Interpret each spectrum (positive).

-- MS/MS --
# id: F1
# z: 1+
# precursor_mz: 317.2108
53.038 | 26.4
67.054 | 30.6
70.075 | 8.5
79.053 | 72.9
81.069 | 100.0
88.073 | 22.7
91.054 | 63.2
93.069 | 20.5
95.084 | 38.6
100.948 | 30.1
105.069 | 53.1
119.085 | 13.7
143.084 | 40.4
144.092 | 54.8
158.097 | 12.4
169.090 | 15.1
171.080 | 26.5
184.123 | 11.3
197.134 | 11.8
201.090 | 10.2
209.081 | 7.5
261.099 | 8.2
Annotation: Assigned ions: 81.069 C6H9+, 79.053 C6H7+. Composition C20H29O3+; not identified further. Confidence 1.00. It comes off at 91 s.
Ranked candidates for C20H32O5 [M+H-2H2O]+: PGI2, CCCCCC(O)C=CC1C(O)CC2OC(=CCCCC(=O)O)CC21 (7%) | Prostaglandin H2, CCCCCC(O)C=CC1C2CC(OO2)C1CC=CCCCC(=O)O (5%) | something else (88%)

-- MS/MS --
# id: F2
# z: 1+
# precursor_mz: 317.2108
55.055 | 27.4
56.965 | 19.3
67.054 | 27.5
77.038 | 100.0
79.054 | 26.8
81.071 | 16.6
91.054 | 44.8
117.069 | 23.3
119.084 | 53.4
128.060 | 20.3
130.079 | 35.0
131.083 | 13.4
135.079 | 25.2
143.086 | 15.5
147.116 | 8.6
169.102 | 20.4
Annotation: Fragment formulas: 119.084 C9H11+, 91.054 C7H7+, 77.038 C6H5+. Composition C20H29O3+; not identified further. Confidence 0.98. It comes off at 98 s.
Ranked candidates: PGI2, CCCCCC(O)C=CC1C(O)CC2OC(=CCCCC(=O)O)CC21 as [M+H-2H2O]+ (16%) | 15-deoxy-PGJ2, CCCCCC=CC=C1C(=O)C=CC1CC=CCCCC(=O)O as [M+H]+ (6%) | PGD2 (LMFA03010004), CCCCCC(O)C=CC1C(=O)CC(O)C1CC=CCCCC(=O)O as [M+H-2H2O]+ (5%) | CCCC=CCCCC1C=CC(=CC=CCCCC(=O)O)C1=O as [M+H]+ (4%) | something else (69%)

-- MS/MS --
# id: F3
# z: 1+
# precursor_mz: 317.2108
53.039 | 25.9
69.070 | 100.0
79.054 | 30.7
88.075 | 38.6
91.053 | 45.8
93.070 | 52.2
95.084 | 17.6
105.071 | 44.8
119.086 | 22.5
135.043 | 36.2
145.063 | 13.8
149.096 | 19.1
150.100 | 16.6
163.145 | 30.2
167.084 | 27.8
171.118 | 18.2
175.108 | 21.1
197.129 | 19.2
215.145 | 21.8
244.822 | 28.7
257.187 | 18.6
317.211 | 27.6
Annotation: Assigned ions: 93.070 C7H9+, 69.070 C5H9+. Composition C20H29O3+; not identified further. Confidence 0.99. It comes off at 103 s.

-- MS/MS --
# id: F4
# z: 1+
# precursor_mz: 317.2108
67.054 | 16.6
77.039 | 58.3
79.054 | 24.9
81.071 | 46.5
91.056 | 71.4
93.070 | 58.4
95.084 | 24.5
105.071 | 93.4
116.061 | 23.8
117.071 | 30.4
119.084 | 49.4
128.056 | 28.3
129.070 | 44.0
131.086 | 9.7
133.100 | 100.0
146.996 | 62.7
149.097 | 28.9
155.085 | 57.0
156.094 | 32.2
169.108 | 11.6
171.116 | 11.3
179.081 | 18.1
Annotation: Fragments: 133.100 C10H13+, 93.070 C7H9+. Composition C20H29O3+; not identified further. Confidence 1.00. It comes off at 111 s.
Ranked candidates for C20H32O5 [M+H-2H2O]+: PGI2, CCCCCC(O)C=CC1C(O)CC2OC(=CCCCC(=O)O)CC21 (9%) | Prostaglandin H2, CCCCCC(O)C=CC1C2CC(OO2)C1CC=CCCCC(=O)O (3%) | something else (88%)

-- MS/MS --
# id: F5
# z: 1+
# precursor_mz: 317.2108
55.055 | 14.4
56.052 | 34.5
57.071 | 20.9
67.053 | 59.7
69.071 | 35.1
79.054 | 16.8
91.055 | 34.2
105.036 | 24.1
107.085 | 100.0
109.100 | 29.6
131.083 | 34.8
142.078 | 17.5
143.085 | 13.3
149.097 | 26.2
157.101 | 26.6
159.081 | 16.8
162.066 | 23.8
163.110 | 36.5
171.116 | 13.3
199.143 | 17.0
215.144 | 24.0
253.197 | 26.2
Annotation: Assigned ions: 107.085 C8H11+, 91.055 C7H7+, 67.053 C5H7+. Composition C20H29O3+; not identified further. Confidence 1.00. It comes off at 112 s.
Ranked candidates: PGI2, CCCCCC(O)C=CC1C(O)CC2OC(=CCCCC(=O)O)CC21 as [M+H-2H2O]+ (6%) | PGD2 (LMFA03010004), CCCCCC(O)C=CC1C(=O)CC(O)C1CC=CCCCC(=O)O as [M+H-2H2O]+ (3%) | Majusanic acid E, CC(CO)c1ccc2c(c1)CCC1C(C)(C(=O)O)CCCC21C as [M+H]+ (3%) | something else (88%)

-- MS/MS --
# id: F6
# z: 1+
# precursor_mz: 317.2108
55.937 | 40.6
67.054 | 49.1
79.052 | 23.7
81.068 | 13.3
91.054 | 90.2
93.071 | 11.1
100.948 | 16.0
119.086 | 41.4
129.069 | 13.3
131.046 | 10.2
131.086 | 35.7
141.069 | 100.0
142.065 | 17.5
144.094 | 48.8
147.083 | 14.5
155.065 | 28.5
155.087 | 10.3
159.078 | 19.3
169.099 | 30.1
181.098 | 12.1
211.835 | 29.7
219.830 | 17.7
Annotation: Fragment formulas: 141.069 C11H9+, 131.086 C10H11+, 129.069 C10H9+, 119.086 C9H11+, 91.054 C7H7+, 67.054 C5H7+. Composition C20H29O3+; not identified further. Class: Fatty Acyls. Confidence 1.00. It comes off at 112 s.
Ranked candidates: PGI2, CCCCCC(O)C=CC1C(O)CC2OC(=CCCCC(=O)O)CC21 as [M+H-2H2O]+ (10%) | 15-deoxy-PGJ2, CCCCCC=CC=C1C(=O)C=CC1CC=CCCCC(=O)O as [M+H]+ (4%) | something else (86%)

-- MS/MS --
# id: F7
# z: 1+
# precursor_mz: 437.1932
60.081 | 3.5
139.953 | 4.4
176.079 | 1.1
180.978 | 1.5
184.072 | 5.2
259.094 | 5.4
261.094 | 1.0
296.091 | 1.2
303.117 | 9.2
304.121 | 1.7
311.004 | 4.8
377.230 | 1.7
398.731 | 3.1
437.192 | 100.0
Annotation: No annotation. It comes off at 118 s.

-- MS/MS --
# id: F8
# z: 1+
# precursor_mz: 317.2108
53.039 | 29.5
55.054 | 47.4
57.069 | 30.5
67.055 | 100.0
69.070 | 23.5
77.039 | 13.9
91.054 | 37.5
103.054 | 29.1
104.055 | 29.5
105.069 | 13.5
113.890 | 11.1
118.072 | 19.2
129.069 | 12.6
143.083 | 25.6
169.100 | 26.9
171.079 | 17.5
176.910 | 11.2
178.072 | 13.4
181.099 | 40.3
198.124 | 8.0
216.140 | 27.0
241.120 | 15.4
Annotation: Composition C20H29O3+; not identified further. Confidence 0.99. It comes off at 126 s.
Ranked candidates for C20H32O5 [M+H-2H2O]+: PGI2, CCCCCC(O)C=CC1C(O)CC2OC(=CCCCC(=O)O)CC21 (10%) | Prostaglandin H2, CCCCCC(O)C=CC1C2CC(OO2)C1CC=CCCCC(=O)O (5%) | something else (85%)

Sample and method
Organism or sample type: Tunicata
Instrument: 6545 Q-TOF LC/MS
Preparation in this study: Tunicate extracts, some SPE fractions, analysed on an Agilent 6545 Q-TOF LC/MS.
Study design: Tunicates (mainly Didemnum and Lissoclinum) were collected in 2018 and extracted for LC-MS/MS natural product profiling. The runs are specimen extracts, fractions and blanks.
Material: tunicate
Method: Agilent 6545 Q-TOF LC/MS
Dataset: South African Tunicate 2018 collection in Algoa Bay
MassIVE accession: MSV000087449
